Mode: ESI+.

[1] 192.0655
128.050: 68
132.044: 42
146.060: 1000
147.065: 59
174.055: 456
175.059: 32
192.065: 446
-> Ion formula C10H10NO3+; adduct and structure open. Class: Indoles and derivatives. (p = 1.00). It comes off at 219 s.
Assigned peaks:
  128.050 = C9H6N+ (CH2O2 + H2O lost)
  132.044 = C8H6NO+ (C2H4O2 lost)
  146.060 = C9H8NO+ (CH2O2 lost)
  174.055 = C10H8NO2+ (H2O lost)
  192.065 = C10H10NO3+ precursor

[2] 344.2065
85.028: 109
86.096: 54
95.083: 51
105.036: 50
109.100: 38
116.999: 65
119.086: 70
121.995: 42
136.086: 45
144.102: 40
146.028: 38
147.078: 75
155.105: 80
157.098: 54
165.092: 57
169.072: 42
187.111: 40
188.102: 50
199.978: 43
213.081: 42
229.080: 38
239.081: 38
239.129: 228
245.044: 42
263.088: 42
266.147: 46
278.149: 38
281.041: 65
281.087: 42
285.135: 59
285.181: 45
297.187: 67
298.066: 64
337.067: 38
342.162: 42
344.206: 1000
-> [M+H]+ of CAR 10:2;O2, C17H29NO6 (rule-based lipid annotation). The places of the oxygens and of any double bond are not determined. It comes off at 243 s.
Assigned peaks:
  85.028 = C4H5O2+
  86.096 = C5H12N+
  109.100 = C8H13+
  119.086 = C9H11+
  144.102 = C7H14NO2+
  165.092 = C10H13O2+
  169.072 = C5H13O6+
  187.111 = C13H15O+
  239.129 = C13H19O4+
  285.135 = C14H21O6+ (C3H9N lost)
  344.206 = C17H30NO6+ precursor

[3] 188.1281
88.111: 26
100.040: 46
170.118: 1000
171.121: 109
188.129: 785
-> C9H18NO3+; most likely C9H17NO3 as [M+H]+. No structure assigned. Class: Fatty Acyls. (p = 0.96). It comes off at 241 s.
Assigned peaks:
  100.040 = C4H6NO2+ (C5H12O lost)
  170.118 = C9H16NO2+ (H2O lost)
  188.129 = C9H18NO3+ precursor
Structure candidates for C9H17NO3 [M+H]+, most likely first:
  0.31 9-amino-9-oxononanoic acid, NC(=O)CCCCCCCC(=O)O
  0.05 3-(2-amino-2-oxoethyl)-5-methylhexanoic acid, CC(C)CC(CC(N)=O)CC(=O)O
  0.64 none of these

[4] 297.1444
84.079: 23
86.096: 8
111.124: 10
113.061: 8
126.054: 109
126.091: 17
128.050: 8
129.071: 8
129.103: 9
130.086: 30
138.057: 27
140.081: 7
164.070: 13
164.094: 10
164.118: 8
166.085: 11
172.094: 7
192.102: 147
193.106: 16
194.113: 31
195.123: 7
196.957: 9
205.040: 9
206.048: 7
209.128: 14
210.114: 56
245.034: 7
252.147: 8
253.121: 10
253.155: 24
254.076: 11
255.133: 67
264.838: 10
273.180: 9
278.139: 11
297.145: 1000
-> C14H21N2O5+; most likely C14H20N2O5 as [M+H]+. No structure assigned. Class: Carboxylic acids and derivatives. (p = 0.92). It comes off at 172 s.
Assigned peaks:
  86.096 = C5H12N+
  113.061 = C6H9O2+
  126.054 = C6H8NO2+
  126.091 = C7H12NO+
  128.050 = C9H6N+
  129.071 = C10H9+
  129.103 = C6H13N2O+
  130.086 = C6H12NO2+
  164.070 = C9H10NO2+
  192.102 = C11H14NO2+
  209.128 = C11H17N2O2+ (C3H4O3 lost)
  210.114 = C11H16NO3+ (C3H5NO2 lost)
  253.121 = C12H17N2O4+ (C2H4O lost)
  253.155 = C13H21N2O3+ (CO2 lost)
  255.133 = C12H19N2O4+ (C2H2O lost)
  297.145 = C14H21N2O5+ precursor
Structure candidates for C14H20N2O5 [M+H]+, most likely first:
  0.09 CC(=O)NC(CCCCn1cc(O)c(=O)cc1C)C(=O)O (in silico)
  0.05 CC(=O)NC(CCCCn1ccc(=O)c(O)c1C)C(=O)O (in silico)
  0.86 none of these

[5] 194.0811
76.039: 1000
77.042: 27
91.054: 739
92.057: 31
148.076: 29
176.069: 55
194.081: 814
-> Putatively Phenylacetylglycine (C10H11NO3, [M+H]+): c1(CC(=O)NCC(=O)O)ccccc1. Belongs to Organic acids and derivatives / Carboxylic acids and derivatives. It comes off at 202 s.
Assigned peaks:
  76.039 = C2H6NO2+
  91.054 = C7H7+ benzyl/tropylium
  194.081 = C10H12NO3+ precursor

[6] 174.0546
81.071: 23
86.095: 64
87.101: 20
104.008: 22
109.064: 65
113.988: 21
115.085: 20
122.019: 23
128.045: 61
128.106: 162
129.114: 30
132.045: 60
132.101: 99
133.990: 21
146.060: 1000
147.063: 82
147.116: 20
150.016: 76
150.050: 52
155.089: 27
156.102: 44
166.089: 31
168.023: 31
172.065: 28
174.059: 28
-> C10H8NO2+; most likely C10H7NO2 as [M+H]+. No structure assigned. (p = 0.97). It comes off at 218 s.
Assigned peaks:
  132.045 = C8H6NO+ (C2H2O lost)
  146.060 = C9H8NO+ (CO lost)

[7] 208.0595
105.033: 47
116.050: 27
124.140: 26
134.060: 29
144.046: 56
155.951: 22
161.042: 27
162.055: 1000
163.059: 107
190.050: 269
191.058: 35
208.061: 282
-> Ion formula C10H10NO4+; adduct and structure open. (p = 0.91). It comes off at 188 s.
Assigned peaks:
  105.033 = C7H5O+
  144.046 = C9H6NO+ (CH2O2 + H2O lost)
  162.055 = C9H8NO2+ (CH2O2 lost)
  190.050 = C10H8NO3+ (H2O lost)
  208.061 = C10H10NO4+ precursor

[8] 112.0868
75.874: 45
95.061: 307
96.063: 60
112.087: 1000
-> C5H10N3+; most likely C5H9N3 as [M+H]+. No structure assigned. (p = 0.97). It comes off at 16 s.
Assigned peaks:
  95.061 = C5H7N2+ (NH3 lost)
  112.087 = C5H10N3+ precursor
Structure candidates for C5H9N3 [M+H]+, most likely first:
  0.34 Betazole, NCCc1ccn[nH]1
  0.05 Histamine, NCCc1c[nH]cn1
  0.61 none of these

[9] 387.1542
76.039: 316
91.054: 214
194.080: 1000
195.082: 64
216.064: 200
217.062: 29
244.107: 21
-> Ion formula C20H23N2O6+; adduct and structure open. (p = 0.98). It comes off at 203 s.
Assigned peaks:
  76.039 = C2H6NO2+
  91.054 = C7H7+
  194.080 = C10H12NO3+

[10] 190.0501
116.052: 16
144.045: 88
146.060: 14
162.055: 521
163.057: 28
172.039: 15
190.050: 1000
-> Ion formula C10H8NO3+; adduct and structure open. Class: Quinolines and derivatives. (p = 1.00) Co-elutes with scan 7, which gives this ion as a fragment: possibly formed in the source. It comes off at 187 s.
Assigned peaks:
  144.045 = C9H6NO+ (CH2O2 lost)
  162.055 = C9H8NO2+ (CO lost)
  190.050 = C10H8NO3+ precursor

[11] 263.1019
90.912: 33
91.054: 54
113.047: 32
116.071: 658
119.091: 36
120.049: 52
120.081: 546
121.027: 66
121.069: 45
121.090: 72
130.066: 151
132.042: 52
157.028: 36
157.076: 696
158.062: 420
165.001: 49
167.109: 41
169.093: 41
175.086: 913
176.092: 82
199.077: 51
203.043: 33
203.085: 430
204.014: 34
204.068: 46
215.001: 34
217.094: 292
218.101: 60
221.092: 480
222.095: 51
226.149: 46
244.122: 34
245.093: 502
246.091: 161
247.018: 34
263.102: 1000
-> Ion formula C13H15N2O4+; adduct and structure open. (p = 0.92). It comes off at 207 s.
Assigned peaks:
  91.054 = C7H7+
  116.071 = C5H10NO2+
  120.081 = C8H10N+
  130.066 = C9H8N+
  157.076 = C10H9N2+
  175.086 = C10H11N2O+ (C3H4O3 lost)
  221.092 = C11H13N2O3+ (C2H2O lost)
  245.093 = C13H13N2O3+ (H2O lost)
  263.102 = C13H15N2O4+ precursor
Structure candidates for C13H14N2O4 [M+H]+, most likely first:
  0.15 CC(=O)N1C(C(=O)O)CC2(O)c3ccccc3NC12
  0.85 none of these

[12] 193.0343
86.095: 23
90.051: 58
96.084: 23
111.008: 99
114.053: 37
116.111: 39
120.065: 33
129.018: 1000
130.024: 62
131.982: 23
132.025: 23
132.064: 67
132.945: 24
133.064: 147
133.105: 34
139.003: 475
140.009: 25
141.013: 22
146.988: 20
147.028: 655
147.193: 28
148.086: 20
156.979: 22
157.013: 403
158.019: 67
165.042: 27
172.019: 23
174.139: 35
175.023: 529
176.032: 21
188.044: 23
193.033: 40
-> Formula C6H8O7, ion [M+H]+. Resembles Citric acid (O=C(O)CC(O)(CC(=O)O)C(=O)O) but not peak for peak; possibly an isomer. It comes off at 24 s.
Assigned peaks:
  111.008 = C5H3O3+ (CH6O4 lost)
  129.018 = C5H5O4+ (CH2O2 + H2O lost)
  147.028 = C5H7O5+ (CH2O2 lost)
  157.013 = C6H5O5+ (2 H2O lost)
  175.023 = C6H7O6+ (H2O lost)
  193.033 = C6H9O7+ precursor

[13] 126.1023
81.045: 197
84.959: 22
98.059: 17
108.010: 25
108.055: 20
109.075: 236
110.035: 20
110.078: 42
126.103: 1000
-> C6H12N3+; most likely C6H11N3 as [M+H]+. No structure assigned. (p = 0.97). It comes off at 18 s.
Assigned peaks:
  81.045 = C4H5N2+ (C2H7N lost)
  109.075 = C6H9N2+ (NH3 lost)
  126.103 = C6H12N3+ precursor

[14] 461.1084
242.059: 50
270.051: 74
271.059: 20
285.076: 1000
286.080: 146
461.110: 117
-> Ion formula C22H21O11+; adduct and structure open. (p = 1.00). It comes off at 233 s.
Assigned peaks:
  285.076 = C16H13O5+
  461.110 = C22H21O11+ precursor

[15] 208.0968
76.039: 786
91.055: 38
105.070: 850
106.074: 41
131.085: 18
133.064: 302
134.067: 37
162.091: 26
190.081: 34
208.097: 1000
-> [M+H]+ of Phenylpropionylglycine (C11H13NO3); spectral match. O=C(O)CNC(=O)CCc1ccccc1. Class: Carboxylic acids and derivatives. It comes off at 239 s.
Assigned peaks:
  76.039 = C2H6NO2+
  91.055 = C7H7+ benzyl/tropylium
  105.070 = C8H9+ (piece *CCc1ccccc1)
  133.064 = C9H9O+ (piece *C(=O)CCc1ccccc1)
  208.097 = C11H14NO3+ precursor

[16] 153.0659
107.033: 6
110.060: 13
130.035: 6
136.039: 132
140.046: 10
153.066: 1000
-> C7H9N2O2+; most likely C7H8N2O2 as [M+H]+. No structure assigned. (p = 0.98). It comes off at 35 s.
Assigned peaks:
  110.060 = C6H8NO+ (HNCO lost)
  136.039 = C7H6NO2+ (NH3 lost)
  153.066 = C7H9N2O2+ precursor
Structure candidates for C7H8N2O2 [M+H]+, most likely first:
  0.49 N1-Methyl-4-pyridone-3-carboxamide, Cn1ccc(=O)c(C(N)=O)c1
  0.06 2,6-dihydroxybenzenecarboximidamide, N=C(N)c1c(O)cccc1O
  0.45 none of these

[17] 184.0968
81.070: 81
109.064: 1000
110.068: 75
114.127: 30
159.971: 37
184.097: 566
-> Ion formula C9H14NO3+; adduct and structure open. (p = 0.99). It comes off at 221 s.
Assigned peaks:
  81.070 = C6H9+
  109.064 = C7H9O+ (C2H5NO2 lost)
  184.097 = C9H14NO3+ precursor

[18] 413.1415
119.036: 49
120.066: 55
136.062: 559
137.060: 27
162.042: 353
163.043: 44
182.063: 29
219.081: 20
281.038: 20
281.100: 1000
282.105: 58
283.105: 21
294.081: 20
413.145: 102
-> C15H20N6O8, [M+H]+: N6-Threonylcarbamoyladenosine or an isomer (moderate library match). CC(O)C(NC(=O)Nc1ncnc2c1ncn2C1OC(CO)C(O)C1O)C(=O)O. Class: Nucleosides, nucleotides, and analogues / Purine nucleosides. It comes off at 197 s.
Assigned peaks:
  120.066 = C4H10NO3+
  162.042 = C6H4N5O+
  281.100 = C10H13N6O4+
  413.145 = C15H21N6O8+ precursor

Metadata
Source: Mus musculus
Instrument: Bruker impact HD (Q-TOF)
Material: urine
Time: embryonic day 17.5
Data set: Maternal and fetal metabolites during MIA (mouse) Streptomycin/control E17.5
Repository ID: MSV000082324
